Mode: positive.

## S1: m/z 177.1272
177.1275 100 [C12H17O+ precursor] / 59.0493 13 [C3H7O+ (loss of C9H10)] / 159.1169 10 [C12H15+ (loss of H2O)] / 149.0961 4 [C10H13O+ (loss of C2H4)] / 131.0856 3 [C10H11+ (loss of C2H6O)] /
149.0234 2 / 119.0856 2 [C9H11+ (loss of C3H6O)] / 159.0801 2 / 91.0542 2 [C7H7+ (loss of C5H10O)] / 120.0556 2 /
117.0699 2 [C9H9+ (loss of C3H8O)] / 121.1012 1 [C9H13+ (loss of C3H4O)] / 135.0805 1 [C9H11O+ (loss of C3H6)] / 107.0855 1 [C8H11+ (loss of C4H6O)] / 135.1167 1 [C10H15+ (loss of C2H2O)] /
93.0699 1 [C7H9+ (loss of C5H8O)] / 95.0855 1 [C7H11+ (loss of C5H6O)] / 105.0700 1 [C8H9+ (loss of C4H8O)] / 89.0598 1 / 162.1040 1 /
149.1328 1 [C11H17+ (loss of CO)] / 121.0648 1 [C8H9O+ (loss of C4H8)] / 133.1012 1 [C10H13+ (loss of C2H4O)]
What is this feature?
Composition C12H17O+; not identified further. RT 14.9 min.

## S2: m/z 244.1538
121.0648 100 [C8H9O+ (loss of C4H13NO3)] / 165.0911 57 [C10H13O2+ (loss of C2H9NO2)] / 89.0597 56 [C4H9O2+ (loss of C8H13NO2)] / 58.0653 45 [C3H8N+ (loss of C9H14O4)] / 210.0684 30 /
195.9668 22 / 140.9246 19 / 121.9096 17 / 99.0806 17 [C6H11O+ (loss of C6H11NO3)] / 244.1543 17 [C12H22NO4+ precursor] /
79.0155 15 / 56.0653 13
Best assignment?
Composition C12H22NO4+; not identified further. RT 15.1 min.

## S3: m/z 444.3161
89.0597 100 [C4H9O2+] / 133.0859 42 [C6H13O3+] / 80.0544 17 / 177.1121 15 [C8H17O4+] / 73.0284 15 [C3H5O2+] /
102.0675 14 / 87.0441 12 [C4H7O2+] / 59.0493 7 [C3H7O+] / 124.0806 6 / 131.0703 4 [C6H11O3+] /
73.0648 4 / 90.0630 3 / 103.0753 3 / 117.0909 2 / 147.1013 2 /
134.0894 2 / 146.0937 2
Identity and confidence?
Ion C20H46NO9+, likely [M+NH4]+ of C20H42O9; structure open. Class: Organooxygen compounds. RT 14.9 min.
Possible structures for C20H42O9 [M+NH4]+ (probability): CC(O)COC(C)COC(C)COC(C)COCCOCCOCCOCCO (in silico) (12%) | CC(CO)OCC(C)OCC(C)OCC(C)OCCOCCOCCOCCO (in silico) (9%) | not listed (79%)

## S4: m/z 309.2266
59.0493 100 [C3H7O+] / 109.1012 21 [C8H13+] / 117.0910 20 [C6H13O2+ (loss of C9H20O4)] / 230.9954 7 / 57.0337 7 [C3H5O+] /
111.0805 7 [C7H11O+ (loss of C8H22O5)] / 291.1958 2 / 175.1329 2
What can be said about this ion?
Best ion formula, uncertain: C15H33O6+. Class: Organooxygen compounds. RT 15.0 min.

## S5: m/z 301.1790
283.1687 100 [C19H23O2+ (loss of H2O)] / 121.0648 71 [C8H9O+ (loss of C11H16O2)] / 301.1792 71 [C19H25O3+ precursor] / 265.1582 36 [C19H21O+ (loss of 2 H2O)] / 173.0961 36 [C12H13O+ (loss of C7H12O2)] /
149.0961 34 [C10H13O+ (loss of C9H12O2)] / 147.0804 31 [C10H11O+ (loss of C9H14O2)] / 135.0802 27 [C9H11O+ (loss of C10H14O2)] / 187.1118 20 [C13H15O+ (loss of C6H10O2)] / 97.0649 18 [C6H9O+] /
241.1582 16 [C17H21O+ (loss of C2H4O2)] / 201.1273 13 [C14H17O+ (loss of C5H8O2)] / 157.1007 12 [C12H13+ (loss of C7H12O3)] / 163.1116 11 [C11H15O+ (loss of C8H10O2)] / 283.1318 11 /
255.1741 11 [C18H23O+ (loss of CH2O2)] / 161.0962 10 [C11H13O+ (loss of C8H12O2)] / 107.0855 8 [C8H11+ (loss of C11H14O3)] / 131.0854 8 [C10H11+ (loss of C9H14O3)] / 223.1117 8 [C16H15O+ (loss of C3H10O2)] /
175.1115 8 [C12H15O+ (loss of C7H10O2)] / 119.0854 7 [C9H11+ (loss of C10H14O3)] / 133.0648 7 [C9H9O+ (loss of C10H16O2)] / 105.0699 7 [C8H9+ (loss of C11H16O3)] / 133.1012 7 [C10H13+ (loss of C9H12O3)] /
83.0492 7 [C5H7O+] / 239.1424 7 [C17H19O+ (loss of C2H6O2)] / 171.1165 7 [C13H15+ (loss of C6H10O3)]
What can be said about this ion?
Ion C19H25O3+, likely [M+H]+ of C19H24O3; structure open. Class: Steroids and steroid derivatives. RT 15.2 min.
Possible structures for C19H24O3 [M+H]+ (probability): CC12C=CC(=O)C=C1CCC1C2C(O)CC2(C)C(=O)CCC12 (15%) | CC12C=CC(=O)CC1=CC(O)C1C2CCC2(C)C(=O)CCC12 (4%) | CC12C=CC(=O)C=C1CCC1C2CC(O)C2(C)C(=O)CCC12 (3%) | 14-Hydroxyandrosta-1,4-diene-3,17-dione, CC12C=CC(=O)C=C1CCC1C2CCC2(C)C(=O)CCC12O (3%) | not listed (75%)

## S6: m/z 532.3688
89.0597 100 [C4H9O2+] / 133.0859 48 [C6H13O3+] / 87.0441 14 [C4H7O2+] / 177.1121 13 [C8H17O4+] / 80.0544 10 /
102.0675 9 / 73.0284 7 [C3H5O2+] / 59.0493 6 [C3H7O+] / 131.0702 5 [C6H11O3+] / 73.0648 3 /
124.0807 3 / 117.0910 3 / 146.0936 2 / 107.0702 2
What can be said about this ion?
Ion C24H54NO11+, likely [M+NH4]+ of C24H50O11; structure open. Class: Organooxygen compounds. RT 15.2 min.
Possible structures for C24H50O11 [M+NH4]+ (probability): CC(CO)OCC(C)OCC(C)OCC(C)OCCOCCOCCOCCOCCOCCO (in silico) (8%) | CCCCOCCOCCOCCOCCOCCOCCOCCOCCOCCOCCO (8%) | CCC(C)OCCOCCOCCOCCOCCOCCOCCOCCOCCOCCO (4%) | not listed (80%)

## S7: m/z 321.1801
168.1020 100 [C9H14NO2+ (loss of C8H11NO2)] / 178.0863 59 [C10H12NO2+ (loss of C7H13NO2)] / 150.0914 56 [C9H12NO+ (loss of C8H13NO3)] / 126.0914 36 [C7H12NO+ (loss of C10H13NO3)] / 275.1753 32 [C16H23N2O2+ (loss of CH2O2)] /
196.0969 26 [C10H14NO3+ (loss of C7H11NO)] / 108.0808 18 [C7H10N+] / 303.1720 11 [C17H23N2O3+ (loss of H2O)] / 83.0855 8 [C6H11+] / 261.1603 6 [C15H21N2O2+ (loss of C2H4O2)] /
233.1646 6 [C14H21N2O+ (loss of C3H4O3)] / 136.0756 5 [C8H10NO+ (loss of C9H15NO3)] / 293.1852 5 [C16H25N2O3+ (loss of CO)] / 285.1610 4 / 134.0964 3 /
55.0544 2
Best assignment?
Ion C17H25N2O4+, likely [M+H]+ of C17H24N2O4; structure open. RT 15.3 min.

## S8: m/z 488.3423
89.0597 100 [C4H9O2+] / 133.0859 59 [C6H13O3+] / 80.0544 19 / 102.0676 17 / 73.0284 16 [C3H5O2+] /
87.0441 15 [C4H7O2+] / 177.1121 11 [C8H17O4+] / 124.0807 8 / 73.0648 5 [C4H9O+] / 59.0493 4 /
146.0937 3 / 131.0703 3 / 90.0632 3 / 155.0989 3 / 58.0414 3 /
117.0910 3 / 107.0703 2
Which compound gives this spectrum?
Ion C22H50NO10+, likely [M+NH4]+ of C22H46O10; structure open. RT 15.0 min.
Possible structures for C22H46O10 [M+NH4]+ (probability): CCCCC(O)COCCOCCOCCOCCOCCOCCOCCOCCO (17%) | CC(C)CC(O)COCCOCCOCCOCCOCCOCCOCCOCCO (4%) | CCC(C)C(O)COCCOCCOCCOCCOCCOCCOCCOCCO (4%) | CCCCOCCOCCOCCOCCOCCOCCOCCOCCOCCO (4%) | not listed (71%)

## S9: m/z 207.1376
207.1380 100 [C13H19O2+ precursor] / 149.0961 31 [C10H13O+ (loss of C3H6O)] / 69.0335 25 [C4H5O+ (loss of C9H14O)] / 189.1274 24 [C13H17O+ (loss of H2O)] / 147.1167 10 [C11H15+ (loss of C2H4O2)] /
161.1325 9 [C12H17+ (loss of CH2O2)] / 165.1276 9 [C11H17O+ (loss of C2H2O)] / 151.0752 6 [C9H11O2+ (loss of C4H8)] / 119.0856 6 [C9H11+ (loss of C4H8O2)] / 189.0909 6 /
123.0805 6 [C8H11O+ (loss of C5H8O)] / 171.1168 6 [C13H15+ (loss of 2 H2O)] / 183.1017 5 / 139.1119 5 [C9H15O+ (loss of C4H4O)] / 107.0855 5 [C8H11+ (loss of C5H8O2)] /
147.0803 5 [C10H11O+ (loss of C3H8O)] / 189.0547 4 / 121.1011 4 [C9H13+ (loss of C4H6O2)] / 133.1011 4 [C10H13+ (loss of C3H6O2)] / 165.0910 4 [C10H13O2+ (loss of C3H6)] /
105.0699 4 [C8H9+ (loss of C5H10O2)] / 83.0491 4 [C5H7O+ (loss of C8H12O)] / 137.0959 4 [C9H13O+ (loss of C4H6O)] / 89.0597 3 / 163.1115 3 [C11H15O+ (loss of C2H4O)] /
161.0962 3 [C11H13O+ (loss of C2H6O)] / 179.1432 3 [C12H19O+ (loss of CO)] / 109.0648 3 [C7H9O+ (loss of C6H10O)]
Annotation?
Composition C13H19O2+; not identified further. RT 15.0 min.

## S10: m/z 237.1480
237.1483 100 [C14H21O3+ precursor] / 159.1169 25 [C12H15+ (loss of C2H6O3)] / 181.0860 15 [C10H13O3+ (loss of C4H8)] / 219.1378 12 [C14H19O2+ (loss of H2O)] / 177.1273 10 [C12H17O+ (loss of C2H4O2)] /
163.0755 5 [C10H11O2+ (loss of C4H10O)] / 173.1325 3 [C13H17+ (loss of CH2O2 + H2O)] / 135.0803 3 [C9H11O+ (loss of C5H10O2)] / 137.0597 3 [C8H9O2+ (loss of C6H12O)] / 139.0755 3 [C8H11O2+ (loss of C6H10O)] /
201.1277 2 [C14H17O+ (loss of 2 H2O)] / 191.1431 2 [C13H19O+ (loss of CH2O2)] / 161.0962 2 [C11H13O+ (loss of C3H8O2)] / 99.0440 2 [C5H7O2+ (loss of C9H14O)] / 121.0649 2 [C8H9O+ (loss of C6H12O2)] /
133.1011 2 [C10H13+ (loss of C4H8O3)] / 149.1327 2 [C11H17+ (loss of C3H4O3)] / 121.1012 2 [C9H13+ (loss of C5H8O3)] / 93.0699 2 [C7H9+ (loss of C7H12O3)] / 107.0855 2 [C8H11+ (loss of C6H10O3)] /
131.0854 2 [C10H11+ (loss of C4H10O3)] / 109.0648 1 [C7H9O+ (loss of C7H12O2)] / 119.0856 1 [C9H11+ (loss of C5H10O3)] / 135.1167 1 [C10H15+ (loss of C4H6O3)] / 153.0912 1 [C9H13O2+ (loss of C5H8O)] /
83.0491 1 [C5H7O+ (loss of C9H14O2)] / 219.1742 1 / 151.0753 1 [C9H11O2+ (loss of C5H10O)]
Identity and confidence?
Ion C14H21O3+, likely [M+H]+ of C14H20O3; structure open. RT 15.0 min.

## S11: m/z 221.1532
221.1535 100 [C14H21O2+ precursor] / 203.1431 28 [C14H19O+ (loss of H2O)] / 161.1326 13 [C12H17+ (loss of C2H4O2)] / 179.1431 13 [C12H19O+ (loss of C2H2O)] / 161.0962 9 [C11H13O+ (loss of C3H8O)] /
159.1169 8 [C12H15+ (loss of C2H6O2)] / 203.1068 8 / 175.1480 5 [C13H19+ (loss of CH2O2)] / 165.0547 4 / 175.1119 4 [C12H15O+ (loss of C2H6O)] /
179.1070 4 [C11H15O2+ (loss of C3H6)] / 105.0699 3 [C8H9+ (loss of C6H12O2)] / 185.1324 3 [C14H17+ (loss of 2 H2O)] / 119.0856 3 [C9H11+ (loss of C5H10O2)] / 85.0285 3 [C4H5O2+ (loss of C10H16)] /
163.1119 3 [C11H15O+ (loss of C3H6O)] / 163.0754 3 [C10H11O2+ (loss of C4H10)] / 147.1167 2 [C11H15+ (loss of C3H6O2)] / 123.0804 2 [C8H11O+ (loss of C6H10O)] / 137.0597 2 [C8H9O2+ (loss of C6H12)] /
135.1167 2 [C10H15+ (loss of C4H6O2)] / 113.0962 2 [C7H13O+ (loss of C7H8O)] / 121.1012 2 [C9H13+ (loss of C5H8O2)] / 95.0856 2 [C7H11+ (loss of C7H10O2)] / 90.9768 2 /
81.0700 2 [C6H9+ (loss of C8H12O2)] / 137.0962 2 [C9H13O+ (loss of C5H8O)] / 133.1012 2 [C10H13+ (loss of C4H8O2)]
Identity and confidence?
Composition C14H21O2+; not identified further. RT 14.9 min.

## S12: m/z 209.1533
209.1537 100 [C13H21O2+ precursor] / 191.1430 48 [C13H19O+ (loss of H2O)] / 151.1117 28 [C10H15O+ (loss of C3H6O)] / 125.0961 25 [C8H13O+ (loss of C5H8O)] / 103.0753 25 [C5H11O2+ (loss of C8H10)] /
59.0493 24 [C3H7O+ (loss of C10H14O)] / 173.1326 18 [C13H17+ (loss of 2 H2O)] / 123.0804 16 [C8H11O+ (loss of C5H10O)] / 89.0598 15 / 121.0647 14 [C8H9O+ (loss of C5H12O)] /
149.1326 14 [C11H17+ (loss of C2H4O2)] / 149.0961 13 [C10H13O+ (loss of C3H8O)] / 133.1010 13 [C10H13+ (loss of C3H8O2)] / 107.0855 13 [C8H11+ (loss of C5H10O2)] / 191.1067 12 /
153.0910 11 [C9H13O2+ (loss of C4H8)] / 121.1012 10 [C9H13+ (loss of C4H8O2)] / 93.0699 9 [C7H9+ (loss of C6H12O2)] / 167.1432 9 [C11H19O+ (loss of C2H2O)] / 163.1115 9 [C11H15O+ (loss of C2H6O)] /
163.1481 9 [C12H19+ (loss of CH2O2)] / 135.1169 9 [C10H15+ (loss of C3H6O2)] / 123.1167 8 [C9H15+ (loss of C4H6O2)] / 85.0648 8 [C5H9O+ (loss of C8H12O)] / 135.0804 8 [C9H11O+ (loss of C4H10O)] /
111.0804 8 [C7H11O+ (loss of C6H10O)] / 109.1013 8 [C8H13+ (loss of C5H8O2)] / 95.0856 8 [C7H11+ (loss of C6H10O2)]
Which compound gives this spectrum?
Composition C13H21O2+; not identified further. RT 15.3 min.

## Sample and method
Acquired on: Q Exactive HF
Material: river surface water
Setting: river, Luxembourg monitoring
Method: LC-HRMS Q Exactive HF, positive mode
Extract: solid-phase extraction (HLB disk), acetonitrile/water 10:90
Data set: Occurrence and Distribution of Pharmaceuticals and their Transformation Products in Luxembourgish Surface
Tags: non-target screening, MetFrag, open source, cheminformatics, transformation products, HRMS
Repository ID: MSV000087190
